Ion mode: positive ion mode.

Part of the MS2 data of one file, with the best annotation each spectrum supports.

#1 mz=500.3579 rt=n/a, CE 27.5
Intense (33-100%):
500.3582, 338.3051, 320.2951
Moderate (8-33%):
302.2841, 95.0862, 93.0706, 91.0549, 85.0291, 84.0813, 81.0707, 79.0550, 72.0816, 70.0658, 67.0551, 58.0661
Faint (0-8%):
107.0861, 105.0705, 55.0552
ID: Tentative composition C27H50NO7+.
Peak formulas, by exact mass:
  m/z 500.3582 C27H50NO7+ precursor
  m/z 338.3051 C21H40NO2+
  m/z 320.2951 C21H38NO+
  m/z 302.2841 C21H36N+
  m/z 107.0861 C8H11+
  m/z 105.0705 C8H9+
  m/z 95.0862 C7H11+
  m/z 93.0706 C7H9+
  m/z 91.0549 C7H7+
  m/z 85.0291 C4H5O2+
  m/z 84.0813 C5H10N+
  m/z 81.0707 C6H9+
  m/z 79.0550 C6H7+
  m/z 72.0816 C4H10N+
  m/z 70.0658 C4H8N+
  m/z 67.0551 C5H7+
  m/z 58.0661 C3H8N+
  m/z 55.0552 C4H7+

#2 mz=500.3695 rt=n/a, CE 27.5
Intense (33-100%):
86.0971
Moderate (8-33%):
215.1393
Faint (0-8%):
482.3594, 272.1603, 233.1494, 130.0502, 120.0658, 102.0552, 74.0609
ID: Ion C26H50N3O6+, likely [M+H]+ of C26H49N3O6; structure open.
Peak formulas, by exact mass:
  m/z 482.3594 C26H48N3O5+ (loss of H2O)
  m/z 233.1494 C10H21N2O4+
  m/z 215.1393 C10H19N2O3+
  m/z 120.0658 C4H10NO3+
  m/z 86.0971 C5H12N+
  m/z 74.0609 C3H8NO+
Ranked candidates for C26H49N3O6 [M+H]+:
  CCCCCCCCCCCCCC(=O)NCC(=O)NC(CC(C)C)C(=O)NC(C(=O)O)C(C)O (in silico), p=0.13
  something else, p=0.87

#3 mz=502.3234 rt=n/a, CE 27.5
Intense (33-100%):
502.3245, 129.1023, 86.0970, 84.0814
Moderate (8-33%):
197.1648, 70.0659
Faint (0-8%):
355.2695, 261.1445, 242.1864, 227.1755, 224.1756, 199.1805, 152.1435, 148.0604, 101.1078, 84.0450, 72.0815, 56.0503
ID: Ion C23H44N5O7+, likely [M+H]+ of C23H43N5O7; structure open.
Peak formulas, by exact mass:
  m/z 502.3245 C23H44N5O7+ precursor
  m/z 261.1445 C11H21N2O5+
  m/z 242.1864 C12H24N3O2+
  m/z 197.1648 C11H21N2O+
  m/z 148.0604 C5H10NO4+
  m/z 129.1023 C6H13N2O+
  m/z 101.1078 C5H13N2+
  m/z 86.0970 C5H12N+
  m/z 84.0814 C5H10N+
  m/z 84.0450 C4H6NO+
  m/z 72.0815 C4H10N+
  m/z 70.0659 C4H8N+
  m/z 56.0503 C3H6N+

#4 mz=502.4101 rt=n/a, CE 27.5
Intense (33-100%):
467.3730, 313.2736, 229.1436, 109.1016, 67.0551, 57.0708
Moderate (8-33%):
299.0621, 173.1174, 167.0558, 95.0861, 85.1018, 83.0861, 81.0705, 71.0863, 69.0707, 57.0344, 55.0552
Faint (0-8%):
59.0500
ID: Tentative composition C28H56NO6+.
Peak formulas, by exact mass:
  m/z 467.3730 C28H51O5+ (loss of H2O + NH3)
  m/z 313.2736 C19H37O3+
  m/z 229.1436 C12H21O4+
  m/z 173.1174 C9H17O3+
  m/z 167.0558 C5H11O6+
  m/z 109.1016 C8H13+
  m/z 95.0861 C7H11+
  m/z 85.1018 C6H13+
  m/z 83.0861 C6H11+
  m/z 81.0705 C6H9+
  m/z 71.0863 C5H11+
  m/z 69.0707 C5H9+
  m/z 67.0551 C5H7+
  m/z 59.0500 C3H7O+
  m/z 57.0708 C4H9+
  m/z 57.0344 C3H5O+
  m/z 55.0552 C4H7+

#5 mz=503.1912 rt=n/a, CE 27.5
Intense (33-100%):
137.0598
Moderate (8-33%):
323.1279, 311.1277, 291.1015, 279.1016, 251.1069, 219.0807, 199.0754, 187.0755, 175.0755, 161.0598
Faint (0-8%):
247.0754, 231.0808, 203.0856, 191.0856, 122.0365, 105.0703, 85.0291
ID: [M+H-H2O]+, C26H32O11, C1(CO)c2cc(C=CCO)cc(OC)c2OC1c1ccc(OC2OC(CO)C(O)C(O)C2O)c(OC)c1, Dehydrodiconiferyl alcohol 4-O-beta-D-glucopyranoside [level 2] Isomers are not excluded.
Peak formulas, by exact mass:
  m/z 323.1279 C20H19O4+
  m/z 311.1277 C19H19O4+
  m/z 291.1015 C19H15O3+
  m/z 279.1016 C18H15O3+
  m/z 251.1069 C17H15O2+
  m/z 247.0754 C17H11O2+
  m/z 231.0808 C17H11O+
  m/z 219.0807 C16H11O+
  m/z 203.0856 C16H11+
  m/z 199.0754 C13H11O2+
  m/z 191.0856 C15H11+
  m/z 187.0755 C12H11O2+
  m/z 175.0755 C11H11O2+
  m/z 161.0598 C10H9O2+
  m/z 137.0598 C8H9O2+
  m/z 105.0703 C8H9+
  m/z 85.0291 C4H5O2+
